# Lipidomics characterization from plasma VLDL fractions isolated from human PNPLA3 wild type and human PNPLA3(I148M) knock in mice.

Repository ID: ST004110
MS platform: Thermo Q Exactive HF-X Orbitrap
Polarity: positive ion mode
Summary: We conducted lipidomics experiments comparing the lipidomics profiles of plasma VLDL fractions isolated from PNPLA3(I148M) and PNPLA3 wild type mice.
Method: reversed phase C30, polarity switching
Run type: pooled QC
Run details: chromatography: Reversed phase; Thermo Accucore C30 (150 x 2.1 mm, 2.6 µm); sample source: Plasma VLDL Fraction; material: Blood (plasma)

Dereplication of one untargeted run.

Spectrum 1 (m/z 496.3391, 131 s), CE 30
71.8930 7
74.8974 6
89.0600 100
109.8633 6
133.0857 71
177.1116 14
184.0729 77 C5H15NO4P+
283.1743 16
326.1328 7
425.7005 7
436.8646 7
ID: Ion formula C24H51NO7P+; adduct and structure open. Likely class: Glycerophospholipids. Confidence 0.98.

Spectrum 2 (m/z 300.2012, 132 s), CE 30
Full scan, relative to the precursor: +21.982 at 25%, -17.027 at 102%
57.9700 37
89.0600 100 C4H9O2+
95.0855 32 C7H11+
133.0857 69 C6H13O3+
140.9144 37
282.0518 47
ID: Ion formula C12H30NO7+; adduct and structure open. Another ion of the same compound would help confirm this. Confidence 0.92.

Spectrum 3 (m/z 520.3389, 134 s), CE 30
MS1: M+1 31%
60.0813 3
63.9034 2
86.0968 10 C5H12N+
89.0600 3
104.1071 82 C5H14NO+
124.9998 3
184.0729 100 C5H15NO4P+
244.2689 2
384.4297 2
502.3284 4
ID: [M+H]+ of LPC 18:2, C26H50NO7P (rule-based lipid annotation).

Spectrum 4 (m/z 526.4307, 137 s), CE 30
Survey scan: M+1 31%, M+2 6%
55.0526 3
57.0705 5 C4H9+
62.0072 3
74.9343 3
83.8774 4
89.0600 100
133.0857 77
177.1119 15
210.2155 46
210.2284 7
275.2751 3
458.0156 4
ID: Ion C27H60NO8+, likely [M+NH4]+ of C27H56O8; structure open. Likely class: Organooxygen compounds. Confidence 0.91.
Candidates for C27H56O8 [M+NH4]+, with the chance of each: CCCCCCCCCCCCCOCCOCCOCCOCCOCCOCCOCCO: 0.19; CCCCCCCCCCCC(C)OCCOCCOCCOCCOCCOCCOCCO (in silico): 0.10; not listed: 0.71

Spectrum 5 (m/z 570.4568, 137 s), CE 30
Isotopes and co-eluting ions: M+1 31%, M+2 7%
87.0444 5 C4H7O2+
89.0600 100 C4H9O2+
104.1073 3
133.0857 64 C6H13O3+
177.1118 19 C8H17O4+
179.0681 3
184.0735 4
291.0964 3
310.1012 3
341.6783 4
380.7094 3
541.5505 3
ID: Ion C29H64NO9+, likely [M+NH4]+ of C29H60O9; structure open. Confidence 0.94.
Candidates for C29H60O9 [M+NH4]+, with the chance of each: CCCCCCCCCCCC(C)OCCOCCOCCOCCOCCOCCOCCOCCO: 0.26; CCCCCCCCCCCCCOCCOCCOCCOCCOCCOCCOCCOCCO: 0.14; CCCCCCCCCCC(CC)OCCOCCOCCOCCOCCOCCOCCOCCO (in silico): 0.04; CCCCCCC(CCCCCC)OCCOCCOCCOCCOCCOCCOCCOCCO (in silico): 0.03; not listed: 0.53

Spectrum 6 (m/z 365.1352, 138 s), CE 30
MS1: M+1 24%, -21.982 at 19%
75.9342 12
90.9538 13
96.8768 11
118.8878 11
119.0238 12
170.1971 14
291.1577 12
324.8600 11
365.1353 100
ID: No annotation.

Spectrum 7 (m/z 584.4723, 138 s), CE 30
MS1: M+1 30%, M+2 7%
51.0637 5
87.0969 6
89.0600 100 C4H9O2+
133.0857 64 C6H13O3+
177.1116 14 C8H17O4+
210.0493 32
210.0618 61 C6H12NO7+
322.2007 6
464.7746 5
ID: Ion formula C30H66NO9+; adduct and structure open. Confidence 0.97.

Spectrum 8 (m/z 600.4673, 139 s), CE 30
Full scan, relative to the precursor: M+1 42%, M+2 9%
89.0600 100 C4H9O2+
107.0934 16
118.9765 17
133.0857 74 C6H13O3+
161.9756 16
177.2144 16
229.2869 15
266.0479 15
272.2760 16
380.8030 15
468.5678 17
473.3738 15
ID: [M+NH4]+ of C30H62O10: Polidocanol, CCCCCCCCCCCCOCCOCCOCCOCCOCCOCCOCCOCCOCCO, or an isomer much like it. Likely class: Organooxygen compounds. Confidence 1.00.
Candidates for C30H62O10 [M+NH4]+, with the chance of each: Polidocanol, CCCCCCCCCCCCOCCOCCOCCOCCOCCOCCOCCOCCOCCO: 0.44; CCCCCCOCCOCCOCCOCCOCCOCCOCCOCCOCCOCCCCCC: 0.08; CCCCCCCOCCOCCOCCOCCOCCOCCOCCOCCOCCOCCCCC: 0.07; CCCCCCCCOCCOCCOCCOCCOCCOCCOCCOCCOCCOCCCC: 0.04; not listed: 0.37

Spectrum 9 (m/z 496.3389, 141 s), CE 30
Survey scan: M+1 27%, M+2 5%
86.0968 5 C5H12N+
89.0600 4
104.1071 3
133.0858 3
184.0730 100 C5H15NO4P+
ID: [M+H]+ of LPC 16:0, C24H50NO7P (rule-based lipid annotation). Branching and the place of the chain on the backbone are not determined.

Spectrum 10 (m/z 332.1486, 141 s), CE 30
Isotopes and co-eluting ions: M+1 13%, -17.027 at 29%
56.0125 8 C2H2NO+
90.9583 9
91.0548 14 C7H7+
149.0596 100 C9H9O2+
240.2686 13
ID: Ion formula C18H22NO5+; adduct and structure open. Confidence 0.93.

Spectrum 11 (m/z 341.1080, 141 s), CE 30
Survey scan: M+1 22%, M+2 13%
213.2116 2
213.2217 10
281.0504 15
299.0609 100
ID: Unassigned.

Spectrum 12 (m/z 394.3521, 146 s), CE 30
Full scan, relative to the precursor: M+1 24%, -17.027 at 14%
55.0090 13
71.0861 13 C5H11+
89.0600 100
93.9339 15
133.0857 63
195.1222 67 C8H19O5+
252.7424 15
254.9361 13
ID: Ion C21H48NO5+, likely [M+NH4]+ of C21H44O5; structure open. Likely class: Organooxygen compounds. Confidence 0.94.
Candidates for C21H44O5 [M+NH4]+, with the chance of each: 2-[2-[2-(2-tridecoxyethoxy)ethoxy]ethoxy]ethanol, CCCCCCCCCCCCCOCCOCCOCCOCCO: 0.09; 2-[2-[2-(2-tridecan-7-yloxyethoxy)ethoxy]ethoxy]ethanol, CCCCCCC(CCCCCC)OCCOCCOCCOCCO: 0.06; CCCCCCCCCCCC(C)OCCOCCOCCOCCO (in silico): 0.04; not listed: 0.81

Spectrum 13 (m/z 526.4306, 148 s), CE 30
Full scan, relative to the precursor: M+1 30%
89.0600 100
133.0857 73
177.1119 14
210.2176 49
210.2298 12
210.2400 4
227.2005 4 C14H27O2+
246.0443 4
246.9861 3
404.0141 4
ID: Ion C27H60NO8+, likely [M+NH4]+ of C27H56O8; structure open. Likely class: Organooxygen compounds. Confidence 0.91.
Candidates for C27H56O8 [M+NH4]+, with the chance of each: CCCCCCCCCCCCCOCCOCCOCCOCCOCCOCCOCCO: 0.19; CCCCCCCCCCCC(C)OCCOCCOCCOCCOCCOCCOCCO (in silico): 0.10; not listed: 0.71

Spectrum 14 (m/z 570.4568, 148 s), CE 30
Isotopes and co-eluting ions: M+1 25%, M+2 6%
62.0807 3
81.9358 3
89.0600 100 C4H9O2+
104.1074 4
105.9815 3
114.0838 3
119.9543 3
133.0857 73 C6H13O3+
162.8625 3
177.1118 13 C8H17O4+
186.2303 3
188.2176 3
310.9115 3
375.4465 4
384.7624 3
470.6659 3
486.9534 4
505.6829 3
ID: Ion C29H64NO9+, likely [M+NH4]+ of C29H60O9; structure open. Likely class: Organooxygen compounds. Confidence 0.92.
Candidates for C29H60O9 [M+NH4]+, with the chance of each: CCCCCCCCCCCC(C)OCCOCCOCCOCCOCCOCCOCCOCCO: 0.26; CCCCCCCCCCCCCOCCOCCOCCOCCOCCOCCOCCOCCO: 0.14; CCCCCCCCCCC(CC)OCCOCCOCCOCCOCCOCCOCCOCCO (in silico): 0.04; CCCCCCC(CCCCCC)OCCOCCOCCOCCOCCOCCOCCOCCO (in silico): 0.03; not listed: 0.53

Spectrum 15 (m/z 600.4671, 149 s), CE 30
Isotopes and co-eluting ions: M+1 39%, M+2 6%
57.0705 7 C4H9+
85.1017 8 C6H13+
89.0600 100 C4H9O2+
114.0509 4
117.0912 5 C6H13O2+
133.0856 55 C6H13O3+
177.1121 7 C8H17O4+
204.7820 5
269.0585 5
466.4287 5
470.0526 5
510.2054 5
591.0586 6
ID: C30H62O10, [M+NH4]+: Polidocanol or an isomer (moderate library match). CCCCCCCCCCCCOCCOCCOCCOCCOCCOCCOCCOCCOCCO The spectrum does not place double bonds or branches.

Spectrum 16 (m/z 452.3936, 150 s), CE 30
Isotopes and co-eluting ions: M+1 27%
56.9749 9
89.0600 100
91.0068 7
133.0858 68
135.0241 7
139.9381 9
177.1116 11
211.8261 53
225.0322 7
239.1486 20 C10H23O6+
271.0280 8
ID: Ion C24H54NO6+, likely [M+NH4]+ of C24H50O6; structure open. Likely class: Organooxygen compounds. Confidence 0.93.
Candidates for C24H50O6 [M+NH4]+, with the chance of each: CCCCCCCCCCCCCCOCCOCCOCCOCCOCCO: 0.30; CCCCCCCCCCCCC(C)OCCOCCOCCOCCOCCO (in silico): 0.06; CCCCCCCCCCCC(CC)OCCOCCOCCOCCOCCO (in silico): 0.03; not listed: 0.61

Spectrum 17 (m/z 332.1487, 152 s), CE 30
100.0331 10
149.0595 100 C9H9O2+
191.0368 9
212.2033 85
233.2681 11
ID: Ion formula C18H22NO5+; adduct and structure open. Confidence 0.91.

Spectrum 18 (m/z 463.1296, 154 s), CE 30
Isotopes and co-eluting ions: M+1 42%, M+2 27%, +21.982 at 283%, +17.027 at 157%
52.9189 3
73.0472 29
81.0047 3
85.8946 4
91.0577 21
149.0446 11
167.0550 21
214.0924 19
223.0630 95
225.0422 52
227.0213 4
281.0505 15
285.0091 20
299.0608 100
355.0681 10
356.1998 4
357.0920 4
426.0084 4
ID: Unassigned.

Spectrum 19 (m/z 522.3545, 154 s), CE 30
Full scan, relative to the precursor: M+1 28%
60.0813 3
86.0968 6 C5H12N+
104.1071 16 C5H14NO+
184.0729 100 C5H15NO4P+
211.1453 9 C9H24O3P+
ID: [M+H]+ of LPC 18:1, C26H52NO7P (rule-based lipid annotation). The chain is known only by its carbons and double bonds.

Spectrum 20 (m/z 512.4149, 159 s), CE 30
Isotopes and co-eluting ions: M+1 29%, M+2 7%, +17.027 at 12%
57.0705 6 C4H9+
59.9267 4
71.0861 12 C5H11+
77.9638 4
85.1017 8 C6H13+
89.0600 100 C4H9O2+
133.0857 46 C6H13O3+
142.1755 4
161.9025 3
177.1119 12 C8H17O4+
210.1215 22
210.1340 42 C8H20NO5+
249.9298 4
252.8458 4
408.8558 4
430.2414 4
439.7697 5
ID: Ion formula C26H58NO8+; adduct and structure open. Likely class: Organooxygen compounds. Confidence 1.00.

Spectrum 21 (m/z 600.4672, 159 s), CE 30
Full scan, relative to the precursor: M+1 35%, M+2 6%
57.0705 5 C4H9+
71.0859 11 C5H11+
76.0739 4
89.0600 100 C4H9O2+
133.0857 57 C6H13O3+
143.0871 4
177.1117 12 C8H17O4+
210.0438 8
210.0519 34
210.0648 37
246.9641 5
401.0576 5
596.4564 4
ID: [M+NH4]+ of C30H62O10: Polidocanol, CCCCCCCCCCCCOCCOCCOCCOCCOCCOCCOCCOCCOCCO, or an isomer much like it. Likely class: Organooxygen compounds. Confidence 0.91.
Candidates for C30H62O10 [M+NH4]+, with the chance of each: Polidocanol, CCCCCCCCCCCCOCCOCCOCCOCCOCCOCCOCCOCCOCCO: 0.37; not listed: 0.63

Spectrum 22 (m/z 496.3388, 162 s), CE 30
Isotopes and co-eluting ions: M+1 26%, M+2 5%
60.0813 3
86.0967 12 C5H12N+
89.0600 2
104.1071 83 C5H14NO+
184.0729 100 C5H15NO4P+
313.2725 3
478.3275 5
ID: Fragments are those of a lysophosphatidylcholine. Mass fits LPC 16:0, C24H50NO7P, as [M+H]+.

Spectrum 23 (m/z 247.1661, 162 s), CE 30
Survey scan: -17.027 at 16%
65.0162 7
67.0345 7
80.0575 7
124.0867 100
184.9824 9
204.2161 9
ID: Unknown.

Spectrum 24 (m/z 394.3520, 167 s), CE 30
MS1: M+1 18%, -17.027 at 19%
68.9566 12
80.9929 12
87.8617 12
89.0601 100
133.0855 62
151.0964 18 C6H15O4+
161.8463 12
161.9363 13
195.1222 64 C8H19O5+
285.9474 13
354.9098 13
391.2255 14
ID: Ion C21H48NO5+, likely [M+NH4]+ of C21H44O5; structure open. Likely class: Organooxygen compounds. Confidence 0.92.
Candidates for C21H44O5 [M+NH4]+, with the chance of each: 2-[2-[2-(2-tridecoxyethoxy)ethoxy]ethoxy]ethanol, CCCCCCCCCCCCCOCCOCCOCCOCCO: 0.16; CCCCCCCCCCCC(C)OCCOCCOCCOCCO (in silico): 0.03; not listed: 0.81

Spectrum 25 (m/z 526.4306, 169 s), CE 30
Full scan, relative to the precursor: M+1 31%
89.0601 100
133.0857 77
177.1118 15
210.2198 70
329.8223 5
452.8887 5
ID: Ion C27H60NO8+, likely [M+NH4]+ of C27H56O8; structure open. Likely class: Organooxygen compounds. Confidence 0.91.
Candidates for C27H56O8 [M+NH4]+, with the chance of each: CCCCCCCCCCCCCOCCOCCOCCOCCOCCOCCOCCO: 0.19; CCCCCCCCCCCC(C)OCCOCCOCCOCCOCCOCCOCCO (in silico): 0.10; not listed: 0.71

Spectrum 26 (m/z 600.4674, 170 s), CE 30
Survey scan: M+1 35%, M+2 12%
54.0749 6
64.0753 6
66.9085 6
89.0600 100 C4H9O2+
133.0857 69 C6H13O3+
165.8197 8
177.1121 10 C8H17O4+
202.8486 7
310.1358 9
337.2148 8
396.0848 6
ID: [M+NH4]+ of C30H62O10: Polidocanol, CCCCCCCCCCCCOCCOCCOCCOCCOCCOCCOCCOCCOCCO, or an isomer much like it. Confidence 0.95.
Candidates for C30H62O10 [M+NH4]+, with the chance of each: Polidocanol, CCCCCCCCCCCCOCCOCCOCCOCCOCCOCCOCCOCCOCCO: 0.42; not listed: 0.58

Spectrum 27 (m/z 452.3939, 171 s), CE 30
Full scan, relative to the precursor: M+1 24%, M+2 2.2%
55.0770 5
89.0600 100
133.0857 58
177.1121 7
177.1449 6
211.8358 60
239.1484 13 C10H23O6+
261.9480 7
427.3528 6
ID: Ion C24H54NO6+, likely [M+NH4]+ of C24H50O6; structure open. Likely class: Organooxygen compounds. Confidence 0.93.
Candidates for C24H50O6 [M+NH4]+, with the chance of each: CCCCCCCCCCCCCCOCCOCCOCCOCCOCCO: 0.30; CCCCCCCCCCCCC(C)OCCOCCOCCOCCOCCO (in silico): 0.06; CCCCCCCCCCCC(CC)OCCOCCOCCOCCOCCO (in silico): 0.03; not listed: 0.61

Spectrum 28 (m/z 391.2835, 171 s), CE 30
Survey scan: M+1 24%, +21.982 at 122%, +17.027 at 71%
133.0856 23
149.0229 100 C8H5O3+
158.0664 21
229.9766 21
236.2584 18
303.1405 19
ID: Ion formula C24H39O4+; adduct and structure open. Likely class: Benzene and substituted derivatives. Confidence 0.95.
Candidates for C24H38O4 [M+H]+, with the chance of each: Diisooctyl phthalate, CC(C)CCCCCOC(=O)c1ccccc1C(=O)OCCCCCC(C)C: 0.05; Dioctyl Phthalate, CCCCCCCCOC(=O)c1ccccc1C(=O)OCCCCCCCC: 0.04; Di-n-2-propylpentylphthalate, CCCC(CCC)COC(=O)c1ccccc1C(=O)OCC(CCC)CCC: 0.03; not listed: 0.88

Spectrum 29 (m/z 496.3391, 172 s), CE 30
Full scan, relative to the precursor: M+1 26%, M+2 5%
60.0813 4
86.0968 12 C5H12N+
87.0444 2
89.0601 30
104.1071 80 C5H14NO+
133.0857 24
177.1122 4
184.0730 100 C5H15NO4P+
313.2735 4 C19H37O3+
478.3284 5 C24H49NO6P+
ID: [M+H]+ of LPC 16:0, C24H50NO7P (rule-based lipid annotation).
